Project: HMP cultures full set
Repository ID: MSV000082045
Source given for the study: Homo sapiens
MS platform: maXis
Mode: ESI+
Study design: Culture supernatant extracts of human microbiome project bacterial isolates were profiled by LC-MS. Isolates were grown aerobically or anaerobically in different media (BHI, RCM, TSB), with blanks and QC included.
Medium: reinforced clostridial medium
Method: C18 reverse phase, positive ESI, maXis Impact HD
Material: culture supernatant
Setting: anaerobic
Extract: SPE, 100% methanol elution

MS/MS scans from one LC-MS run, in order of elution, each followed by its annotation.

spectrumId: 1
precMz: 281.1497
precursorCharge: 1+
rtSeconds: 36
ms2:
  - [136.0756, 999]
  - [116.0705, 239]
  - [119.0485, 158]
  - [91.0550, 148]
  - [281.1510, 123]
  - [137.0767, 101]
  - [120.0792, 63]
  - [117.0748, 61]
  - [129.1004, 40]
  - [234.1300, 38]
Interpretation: C14H20N2O4, [M+H]+: Tyrosyl-Valine or an isomer (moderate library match). CC(C)C(NC(=O)C(N)Cc1ccc(O)cc1)C(=O)O. Class: Organic acids and derivatives / Carboxylic acids and derivatives.
Peak assignments: 91.0550 = C7H7+; 116.0705 = C5H10NO2+; 119.0485 = C8H7O+; 120.0792 = C8H10N+; 136.0756 = C8H10NO+; 281.1510 = C14H21N2O4+ (precursor)

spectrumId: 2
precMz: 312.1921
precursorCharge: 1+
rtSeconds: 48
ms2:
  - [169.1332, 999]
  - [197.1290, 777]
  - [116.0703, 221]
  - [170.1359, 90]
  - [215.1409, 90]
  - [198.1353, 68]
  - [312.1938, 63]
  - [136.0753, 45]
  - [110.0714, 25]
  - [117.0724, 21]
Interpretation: Ion C15H26N3O4+, likely [M+H]+ of C15H25N3O4; structure open. Class: Carboxylic acids and derivatives. Confidence 0.99.
Possible structures for C15H25N3O4 [M+H]+ (probability): Pro-Val-Pro, CC(C)C(NC(=O)C1CCCN1)C(=O)N1CCCC1C(=O)O: 0.48; Val-pro-pro, CC(C)C(N)C(=O)N1CCCC1C(=O)N1CCCC1C(=O)O: 0.11; something else: 0.41
Peak assignments: 116.0703 = C5H10NO2+; 136.0753 = C8H10NO+; 169.1332 = C9H17N2O+; 197.1290 = C10H17N2O2+; 312.1938 = C15H26N3O4+ (precursor)

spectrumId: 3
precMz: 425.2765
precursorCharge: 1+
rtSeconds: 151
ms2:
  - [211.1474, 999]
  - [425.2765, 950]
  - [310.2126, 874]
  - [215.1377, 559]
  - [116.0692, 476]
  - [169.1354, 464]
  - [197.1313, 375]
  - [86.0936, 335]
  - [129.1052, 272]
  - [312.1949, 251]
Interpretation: Ion C21H37N4O5+, likely [M+H]+ of C21H36N4O5; structure open. Confidence 0.94.
Possible structures for C21H36N4O5 [M+H]+ (probability): CC(C)CC(N)C(=O)N1CCCC1C(=O)NC(C(=O)N1CCCC1C(=O)O)C(C)C (in silico): 0.07; CCC(C)C(N)C(=O)N1CCCC1C(=O)NC(C(=O)N1CCCC1C(=O)O)C(C)C (in silico): 0.05; something else: 0.88
Peak assignments: 197.1313 = C15H17+; 211.1474 = C16H19+; 215.1377 = C10H19N2O3+; 310.2126 = C16H28N3O3+; 312.1949 = C20H26NO2+; 425.2765 = C21H37N4O5+ (precursor)

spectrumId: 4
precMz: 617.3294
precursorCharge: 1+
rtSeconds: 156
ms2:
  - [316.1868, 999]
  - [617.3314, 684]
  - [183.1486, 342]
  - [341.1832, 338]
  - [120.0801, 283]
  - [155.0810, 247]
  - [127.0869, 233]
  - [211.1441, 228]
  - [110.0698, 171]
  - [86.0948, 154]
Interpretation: Ion C30H45N6O8+, likely [M+H]+ of C30H44N6O8; structure open. Class: Polypeptides. Confidence 0.96.
Possible structures for C30H44N6O8 [M+H]+ (probability): CCC(C)C(NC(=O)C1CCCN1C(=O)C(Cc1ccccc1)NC(=O)C1CCCN1C(=O)CN)C(=O)NC(CO)C(=O)O (in silico): 0.09; CC(C)CC(NC(=O)C1CCCN1C(=O)C(Cc1ccccc1)NC(=O)C1CCCN1C(=O)CN)C(=O)NC(CO)C(=O)O (in silico): 0.03; something else: 0.88
Peak assignments: 110.0698 = C5H8N3+; 120.0801 = C8H10N+; 127.0869 = C6H11N2O+; 155.0810 = C7H11N2O2+; 183.1486 = C10H19N2O+; 211.1441 = C11H19N2O2+; 316.1868 = C14H26N3O5+; 617.3314 = C30H45N6O8+ (precursor)

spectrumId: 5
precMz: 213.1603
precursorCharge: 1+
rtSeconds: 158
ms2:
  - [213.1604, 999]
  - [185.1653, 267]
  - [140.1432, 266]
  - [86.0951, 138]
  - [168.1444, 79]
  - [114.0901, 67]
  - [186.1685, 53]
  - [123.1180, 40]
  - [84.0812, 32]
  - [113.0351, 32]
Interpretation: Composition C11H21N2O2+; not identified further. Class: Carboxylic acids and derivatives. Confidence 0.98.
Peak assignments: 84.0812 = C5H10N+; 86.0951 = C5H12N+; 113.0351 = C4H5N2O2+; 114.0901 = C6H12NO+; 140.1432 = C9H18N+; 185.1653 = C10H21N2O+; 213.1604 = C11H21N2O2+ (precursor)

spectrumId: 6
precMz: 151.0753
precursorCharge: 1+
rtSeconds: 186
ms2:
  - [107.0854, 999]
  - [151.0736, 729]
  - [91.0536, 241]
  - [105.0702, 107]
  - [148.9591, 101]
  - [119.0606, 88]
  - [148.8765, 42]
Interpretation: Ion C9H11O2+, likely [M+H]+ of C9H10O2; structure open. Class: Benzene and substituted derivatives. Confidence 0.97.
Possible structures for C9H10O2 [M+H]+ (probability): 3,4-Dimethylbenzoic acid, Cc1ccc(C(=O)O)cc1C: 0.23; Hydrocinnamic acid, O=C(O)CCc1ccccc1: 0.09; 3,5-dimethylbenzoic acid, Cc1cc(C)cc(C(=O)O)c1: 0.08; 2,3-dimethylbenzoic acid, Cc1cccc(C(=O)O)c1C: 0.07; 2,4-dimethylbenzoic acid, Cc1ccc(C(=O)O)c(C)c1: 0.05; something else: 0.48
Peak assignments: 91.0536 = C7H7+; 105.0702 = C8H9+; 107.0854 = C8H11+; 151.0736 = C9H11O2+ (precursor)
